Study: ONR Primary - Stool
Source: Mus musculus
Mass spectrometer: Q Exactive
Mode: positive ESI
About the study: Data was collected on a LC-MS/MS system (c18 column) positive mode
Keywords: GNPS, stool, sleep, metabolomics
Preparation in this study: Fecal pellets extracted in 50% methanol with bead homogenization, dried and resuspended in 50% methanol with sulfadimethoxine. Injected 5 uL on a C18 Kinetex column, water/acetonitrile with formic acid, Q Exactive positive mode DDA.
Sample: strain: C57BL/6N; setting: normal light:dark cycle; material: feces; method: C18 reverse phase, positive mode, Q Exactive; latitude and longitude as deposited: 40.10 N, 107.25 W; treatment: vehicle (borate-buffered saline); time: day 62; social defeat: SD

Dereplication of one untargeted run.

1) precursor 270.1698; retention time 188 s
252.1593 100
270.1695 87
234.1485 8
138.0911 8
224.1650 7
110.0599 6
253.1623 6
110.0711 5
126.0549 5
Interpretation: Composition C14H24NO4+; not identified further. Estimated probability 1.00.
Assigned peaks: 110.0599 C6H8NO+; 126.0549 C6H8NO2+; 138.0911 C8H12NO+; 224.1650 C13H22NO2+; 234.1485 C14H20NO2+; 252.1593 C14H22NO3+; 270.1695 C14H24NO4+ precursor
Possible structures for C14H23NO4 [M+H]+ (probability): O=C(O)CCCCCCCC(=O)C=CC=NCCO 14%; CCCCCCCC(O)=C1C(=O)C(CCO)N=C1O (in silico) 3%; something else 83%

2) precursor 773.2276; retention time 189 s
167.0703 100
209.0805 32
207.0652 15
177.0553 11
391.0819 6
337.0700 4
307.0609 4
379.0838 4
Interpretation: Ion C37H41O18+, likely [M+H]+ of C37H40O18; structure open. Class: Flavonoids. Estimated probability 0.96.
Assigned peaks: 167.0703 C9H11O3+; 177.0553 C10H9O3+; 207.0652 C11H11O4+; 209.0805 C11H13O4+; 307.0609 C18H11O5+; 337.0700 C19H13O6+; 391.0819 C22H15O7+

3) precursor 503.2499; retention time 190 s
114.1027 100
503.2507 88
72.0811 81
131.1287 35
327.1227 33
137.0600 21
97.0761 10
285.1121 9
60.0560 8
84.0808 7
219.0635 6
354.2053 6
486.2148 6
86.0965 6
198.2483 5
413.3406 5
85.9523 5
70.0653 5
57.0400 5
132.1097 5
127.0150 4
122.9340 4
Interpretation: Ion C25H35N4O7+, likely [M+H]+ of C25H34N4O7; structure open. Estimated probability 0.95.
Assigned peaks: 70.0653 C4H8N+; 72.0811 C4H10N+; 84.0808 C5H10N+; 86.0965 C5H12N+; 97.0761 C5H9N2+; 114.1027 C5H12N3+; 131.1287 C5H15N4+; 137.0600 C8H9O2+; 285.1121 C17H17O4+; 327.1227 C19H19O5+; 503.2507 C25H35N4O7+ precursor

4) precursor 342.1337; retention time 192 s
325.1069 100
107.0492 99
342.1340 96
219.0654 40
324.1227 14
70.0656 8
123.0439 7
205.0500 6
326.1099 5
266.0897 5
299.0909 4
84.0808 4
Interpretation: Composition C19H20NO5+; not identified further. Estimated probability 0.93.
Assigned peaks: 70.0656 C4H8N+; 84.0808 C5H10N+; 107.0492 C7H7O+; 123.0439 C7H7O2+; 205.0500 C11H9O4+; 219.0654 C12H11O4+; 299.0909 C17H15O5+; 324.1227 C19H18NO4+; 325.1069 C19H17O5+; 342.1340 C19H20NO5+ precursor

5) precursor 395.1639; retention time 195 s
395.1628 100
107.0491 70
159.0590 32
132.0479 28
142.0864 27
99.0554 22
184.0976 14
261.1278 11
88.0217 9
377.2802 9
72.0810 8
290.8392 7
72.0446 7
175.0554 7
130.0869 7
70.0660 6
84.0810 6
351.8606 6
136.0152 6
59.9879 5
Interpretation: Composition C19H27N2O5S+; not identified further. Estimated probability 0.91.
Assigned peaks: 70.0660 C4H8N+; 72.0446 C3H6NO+; 72.0810 C4H10N+; 84.0810 C5H10N+; 88.0217 C3H6NS+; 99.0554 C4H7N2O+; 107.0491 C7H7O+; 130.0869 C6H12NO2+; 132.0479 C5H10NOS+; 142.0864 C7H12NO2+; 159.0590 C6H11N2OS+; 184.0976 C9H14NO3+; 395.1628 C19H27N2O5S+ precursor

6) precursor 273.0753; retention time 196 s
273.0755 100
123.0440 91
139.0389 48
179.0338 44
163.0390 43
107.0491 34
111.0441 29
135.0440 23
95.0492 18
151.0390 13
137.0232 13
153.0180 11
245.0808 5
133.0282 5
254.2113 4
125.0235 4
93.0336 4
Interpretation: Ion C15H13O5+, likely [M+H]+ of C15H12O5; structure open. Estimated probability 0.99.
Assigned peaks: 93.0336 C6H5O+; 95.0492 C6H7O+; 107.0491 C7H7O+; 111.0441 C6H7O2+; 123.0440 C7H7O2+; 125.0235 C6H5O3+; 133.0282 C8H5O2+; 135.0440 C8H7O2+; 137.0232 C7H5O3+; 139.0389 C7H7O3+; 151.0390 C8H7O3+; 153.0180 C7H5O4+; 163.0390 C9H7O3+; 179.0338 C9H7O4+; 245.0808 C14H13O4+; 273.0755 C15H13O5+ precursor
Possible structures for C15H12O5 [M+H]+ (probability): BIDD:ER0071, O=C1c2c(O)cc(O)cc2OCC1c1ccc(O)cc1 10%; 6-Hydroxydihydrodaidzein, O=C1c2cc(O)c(O)cc2OCC1c1ccc(O)cc1 6%; 3',4',7-trihydroxyisoflavanone, O=C1c2ccc(O)cc2OCC1c1ccc(O)c(O)c1 6%; 5,7-dihydroxy-3-(4-hydroxyphenyl)-3,4-dihydrochromen-2-one, O=C1Oc2cc(O)cc(O)c2CC1c1ccc(O)cc1 5%; 6,7-dihydroxy-3-(4-hydroxyphenyl)-3,4-dihydrochromen-2-one, O=C1Oc2cc(O)c(O)cc2CC1c1ccc(O)cc1 3%; something else 70%

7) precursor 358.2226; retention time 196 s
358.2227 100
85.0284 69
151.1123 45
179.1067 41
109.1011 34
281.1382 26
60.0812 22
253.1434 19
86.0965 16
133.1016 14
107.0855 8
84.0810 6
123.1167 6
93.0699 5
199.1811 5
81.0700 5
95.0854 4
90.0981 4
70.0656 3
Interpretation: [M+H]+ of CAR 11:2;O2, C18H31NO6 (rule-based lipid annotation).
Assigned peaks: 60.0812 C3H10N+; 70.0656 C4H8N+; 81.0700 C6H9+; 84.0810 C5H10N+; 85.0284 C4H5O2+; 86.0965 C5H12N+; 93.0699 C7H9+; 95.0854 C7H11+; 107.0855 C8H11+; 109.1011 C8H13+; 123.1167 C9H15+; 133.1016 C10H13+; 151.1123 C10H15O+; 179.1067 C11H15O2+; 253.1434 C14H21O4+; 281.1382 C15H21O5+; 358.2227 C18H32NO6+ precursor

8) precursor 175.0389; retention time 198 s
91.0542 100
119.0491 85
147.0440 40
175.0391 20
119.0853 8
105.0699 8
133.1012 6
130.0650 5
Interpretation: Composition C10H7O3+; not identified further. Estimated probability 1.00.
Assigned peaks: 91.0542 C7H7+; 119.0491 C8H7O+; 147.0440 C9H7O2+; 175.0391 C10H7O3+ precursor

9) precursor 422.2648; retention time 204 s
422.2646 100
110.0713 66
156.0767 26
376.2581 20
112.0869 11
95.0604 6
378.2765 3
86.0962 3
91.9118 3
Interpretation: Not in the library, but it fragments like *NC(Cc1cnc[nH]1)C(=O)O with * = one 13:1 alkyl chain offset by +86.0004 = +C3H2O3. (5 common, 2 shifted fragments) Ion C22H36N3O5+, neutral C22H35N3O5. The formula is firmer than the structure.
Assigned peaks: 95.0604 C5H7N2+; 110.0713 C5H8N3+; 112.0869 C5H10N3+; 156.0767 C6H10N3O2+; 378.2765 C21H36N3O3+; 422.2646 C22H36N3O5+ precursor

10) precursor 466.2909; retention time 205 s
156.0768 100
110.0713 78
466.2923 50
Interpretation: Best ion formula, uncertain: C24H40N3O6+. Class: Carboxylic acids and derivatives. Estimated probability 0.64.
Assigned peaks: 110.0713 C5H8N3+; 156.0768 C6H10N3O2+; 466.2923 C24H40N3O6+ precursor

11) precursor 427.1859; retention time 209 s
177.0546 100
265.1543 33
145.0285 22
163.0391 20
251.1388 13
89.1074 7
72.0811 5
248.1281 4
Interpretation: Ion C23H27N2O6+, likely [M+H]+ of C23H26N2O6; structure open. Estimated probability 1.00.
Assigned peaks: 72.0811 C4H10N+; 89.1074 C4H13N2+; 145.0285 C9H5O2+; 163.0391 C9H7O3+; 177.0546 C10H9O3+; 248.1281 C14H18NO3+; 251.1388 C13H19N2O3+; 265.1543 C14H21N2O3+
Possible structures for C23H26N2O6 [M+H]+ (probability): COc1cc(C=CC(=O)NCCCCNC(=O)C=Cc2ccc(O)c(O)c2)ccc1O (in silico) 20%; something else 80%

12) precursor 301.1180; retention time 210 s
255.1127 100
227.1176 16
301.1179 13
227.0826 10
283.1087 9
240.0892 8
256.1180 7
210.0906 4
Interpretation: Ion C16H17N2O4+, likely [M+H]+ of C16H16N2O4; structure open. Estimated probability 0.83.
Assigned peaks: 210.0906 C14H12NO+; 227.1176 C14H15N2O+; 255.1127 C15H15N2O2+; 283.1087 C16H15N2O3+; 301.1179 C16H17N2O4+ precursor
Possible structures for C16H16N2O4 [M+H]+ (probability): C=CC1=C(C)C(=CC2=C(C)C(=CCC(=O)O)C(=O)N2)NC1=O (in silico) 5%; C=CC1=C(C)C(=O)NC1=CC1=C(C)C(=CCC(=O)O)C(=O)N1 (in silico) 5%; something else 90%

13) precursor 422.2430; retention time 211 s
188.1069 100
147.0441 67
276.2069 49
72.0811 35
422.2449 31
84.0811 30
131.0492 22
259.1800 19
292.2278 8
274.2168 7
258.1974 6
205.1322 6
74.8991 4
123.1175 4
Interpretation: Ion C25H32N3O3+, likely [M+H]+ of C25H31N3O3; structure open. Estimated probability 0.93.
Assigned peaks: 72.0811 C4H10N+; 84.0811 C5H10N+; 123.1175 C9H15+; 131.0492 C9H7O+; 147.0441 C9H7O2+; 188.1069 C12H14NO+; 258.1974 C16H24N3+; 259.1800 C16H23N2O+; 274.2168 C18H28NO+; 276.2069 C16H26N3O+; 422.2449 C25H32N3O3+ precursor

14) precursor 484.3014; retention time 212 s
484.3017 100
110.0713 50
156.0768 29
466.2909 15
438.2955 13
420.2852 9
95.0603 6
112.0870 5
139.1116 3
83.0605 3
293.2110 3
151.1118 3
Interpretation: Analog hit: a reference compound | CCCCCCCCCCCC(=O)NC(Cc1c[nH]cn1)C(=O)O | [M+H]+ | delta +146.0579 | +C6H10O4. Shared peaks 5, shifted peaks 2. Likely C24H41N3O7, observed as [M+H]+. Treat the relationship as a lead only.
Assigned peaks: 83.0605 C4H7N2+; 95.0603 C5H7N2+; 110.0713 C5H8N3+; 112.0870 C5H10N3+; 156.0768 C6H10N3O2+; 438.2955 C23H40N3O5+; 466.2909 C24H40N3O6+; 484.3017 C24H42N3O7+ precursor

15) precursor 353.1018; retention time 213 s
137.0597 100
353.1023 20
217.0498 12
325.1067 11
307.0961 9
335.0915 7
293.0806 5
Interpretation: Composition C20H17O6+; not identified further. Estimated probability 0.98.
Assigned peaks: 137.0597 C8H9O2+; 217.0498 C12H9O4+; 293.0806 C18H13O4+; 307.0961 C19H15O4+; 325.1067 C19H17O5+; 335.0915 C20H15O5+; 353.1023 C20H17O6+ precursor

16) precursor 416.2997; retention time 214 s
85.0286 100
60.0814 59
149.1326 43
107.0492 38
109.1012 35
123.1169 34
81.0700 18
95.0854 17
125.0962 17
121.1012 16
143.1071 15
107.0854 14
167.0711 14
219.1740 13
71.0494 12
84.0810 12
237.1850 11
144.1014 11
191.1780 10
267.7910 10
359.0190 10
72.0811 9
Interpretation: Lipid: CAR 15:1;O2 (C22H41NO6, [M+H]+).
Assigned peaks: 60.0814 C3H10N+; 71.0494 C4H7O+; 72.0811 C4H10N+; 81.0700 C6H9+; 84.0810 C5H10N+; 85.0286 C4H5O2+; 95.0854 C7H11+; 107.0492 C7H7O+; 107.0854 C8H11+; 109.1012 C8H13+; 121.1012 C9H13+; 123.1169 C9H15+; 125.0962 C8H13O+; 143.1071 C8H15O2+; 144.1014 C7H14NO2+; 149.1326 C11H17+; 167.0711 C9H11O3+; 219.1740 C15H23O+; 237.1850 C15H25O2+

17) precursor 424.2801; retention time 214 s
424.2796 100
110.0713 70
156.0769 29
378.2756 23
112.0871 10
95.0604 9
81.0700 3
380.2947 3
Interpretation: Ion C22H38N3O5+, likely [M+H]+ of C22H37N3O5; structure open. Class: Carboxylic acids and derivatives. Estimated probability 0.90.
Assigned peaks: 81.0700 C6H9+; 95.0604 C5H7N2+; 110.0713 C5H8N3+; 112.0871 C5H10N3+; 156.0769 C6H10N3O2+; 378.2756 C21H36N3O3+; 424.2796 C22H38N3O5+ precursor
Possible structures for C22H37N3O5 [M+H]+ (probability): O=C(O)CCCCCCCCCCCCCCC(=O)NC(Cc1cnc[nH]1)C(=O)O (in silico) 18%; something else 82%

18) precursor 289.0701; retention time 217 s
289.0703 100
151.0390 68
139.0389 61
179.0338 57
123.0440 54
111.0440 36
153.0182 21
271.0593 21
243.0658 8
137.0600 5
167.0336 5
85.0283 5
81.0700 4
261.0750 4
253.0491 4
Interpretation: Ion C15H13O6+, likely [M+H]+ of C15H12O6; structure open. Estimated probability 0.99.
Assigned peaks: 85.0283 C4H5O2+; 111.0440 C6H7O2+; 123.0440 C7H7O2+; 137.0600 C8H9O2+; 139.0389 C7H7O3+; 151.0390 C8H7O3+; 153.0182 C7H5O4+; 167.0336 C8H7O4+; 179.0338 C9H7O4+; 243.0658 C14H11O4+; 253.0491 C15H9O4+; 261.0750 C14H13O5+; 271.0593 C15H11O5+; 289.0703 C15H13O6+ precursor

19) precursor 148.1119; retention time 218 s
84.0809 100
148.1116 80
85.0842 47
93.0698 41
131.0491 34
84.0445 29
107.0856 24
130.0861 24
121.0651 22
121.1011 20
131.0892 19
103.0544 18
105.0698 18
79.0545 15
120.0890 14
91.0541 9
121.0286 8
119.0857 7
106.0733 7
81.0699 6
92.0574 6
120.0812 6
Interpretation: Composition C10H14N+; not identified further. Estimated probability 0.92.
Assigned peaks: 79.0545 C6H7+; 81.0699 C6H9+; 84.0809 C5H10N+; 91.0541 C7H7+; 93.0698 C7H9+; 103.0544 C8H7+; 105.0698 C8H9+; 107.0856 C8H11+; 119.0857 C9H11+; 120.0812 C8H10N+; 121.1011 C9H13+; 148.1116 C10H14N+ precursor

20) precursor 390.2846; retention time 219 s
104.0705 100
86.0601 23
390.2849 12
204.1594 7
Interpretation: Best ion formula, uncertain: C20H40NO6+. This ion alone may not settle the call. Estimated probability 0.61.
Assigned peaks: 204.1594 C10H22NO3+; 390.2849 C20H40NO6+ precursor

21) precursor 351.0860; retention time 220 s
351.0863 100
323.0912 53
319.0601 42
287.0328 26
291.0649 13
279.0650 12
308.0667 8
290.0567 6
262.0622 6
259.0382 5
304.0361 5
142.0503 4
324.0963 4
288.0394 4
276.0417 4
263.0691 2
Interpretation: Composition C20H15O6+; not identified further. Estimated probability 0.95.
Assigned peaks: 262.0622 C17H10O3+•; 279.0650 C17H11O4+; 290.0567 C18H10O4+•; 291.0649 C18H11O4+; 319.0601 C19H11O5+; 323.0912 C19H15O5+; 351.0863 C20H15O6+ precursor

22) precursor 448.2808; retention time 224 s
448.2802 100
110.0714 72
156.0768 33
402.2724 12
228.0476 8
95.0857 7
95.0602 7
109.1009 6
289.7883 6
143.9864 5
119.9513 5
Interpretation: Composition C24H38N3O5+; not identified further. Estimated probability 0.92.
Assigned peaks: 95.0602 C5H7N2+; 95.0857 C7H11+; 109.1009 C8H13+; 110.0714 C5H8N3+; 156.0768 C6H10N3O2+; 448.2802 C24H38N3O5+ precursor

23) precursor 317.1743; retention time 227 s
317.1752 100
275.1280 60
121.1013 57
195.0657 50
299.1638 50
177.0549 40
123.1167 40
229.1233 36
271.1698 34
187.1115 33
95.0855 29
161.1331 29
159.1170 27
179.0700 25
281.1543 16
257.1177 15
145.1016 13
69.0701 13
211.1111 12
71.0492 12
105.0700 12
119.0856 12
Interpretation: Composition C19H25O4+; not identified further. Estimated probability 1.00.
Assigned peaks: 69.0701 C5H9+; 71.0492 C4H7O+; 95.0855 C7H11+; 105.0700 C8H9+; 119.0856 C9H11+; 121.1013 C9H13+; 123.1167 C9H15+; 145.1016 C11H13+; 159.1170 C12H15+; 161.1331 C12H17+; 177.0549 C10H9O3+; 179.0700 C10H11O3+; 187.1115 C13H15O+; 195.0657 C10H11O4+; 211.1111 C15H15O+; 229.1233 C15H17O2+; 257.1177 C16H17O3+; 271.1698 C18H23O2+; 275.1280 C16H19O4+; 281.1543 C19H21O2+; 299.1638 C19H23O3+; 317.1752 C19H25O4+ precursor

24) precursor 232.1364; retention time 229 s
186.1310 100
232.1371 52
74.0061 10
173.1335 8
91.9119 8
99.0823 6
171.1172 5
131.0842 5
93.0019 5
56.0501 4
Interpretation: Ion C11H22NO2S+, likely [M+H]+ of C11H21NO2S; structure open. Class: Carboxylic acids and derivatives. Estimated probability 0.95.
Assigned peaks: 56.0501 C3H6N+; 74.0061 C2H4NS+; 186.1310 C10H20NS+; 232.1371 C11H22NO2S+ precursor
Possible structures for C11H21NO2S [M+H]+ (probability): 2-heptyl-1,3-thiazolidine-4-carboxylic acid, CCCCCCCC1NC(C(=O)O)CS1 35%; 2-hexyl-1,3-thiazinane-4-carboxylic acid, CCCCCCC1NC(C(=O)O)CCS1 3%; something else 62%

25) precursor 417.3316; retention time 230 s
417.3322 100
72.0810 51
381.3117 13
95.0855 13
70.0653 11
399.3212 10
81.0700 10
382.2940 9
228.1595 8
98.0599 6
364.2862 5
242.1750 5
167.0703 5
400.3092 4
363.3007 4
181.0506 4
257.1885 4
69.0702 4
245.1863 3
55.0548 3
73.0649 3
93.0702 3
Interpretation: Composition C22H45N2O5+; not identified further. Estimated probability 0.99.
Assigned peaks: 55.0548 C4H7+; 69.0702 C5H9+; 70.0653 C4H8N+; 72.0810 C4H10N+; 73.0649 C4H9O+; 81.0700 C6H9+; 93.0702 C7H9+; 95.0855 C7H11+; 98.0599 C5H8NO+; 167.0703 C9H11O3+; 228.1595 C12H22NO3+; 242.1750 C13H24NO3+; 245.1863 C12H25N2O3+; 363.3007 C22H39N2O2+; 381.3117 C22H41N2O3+; 382.2940 C22H40NO4+; 399.3212 C22H43N2O4+; 417.3322 C22H45N2O5+ precursor
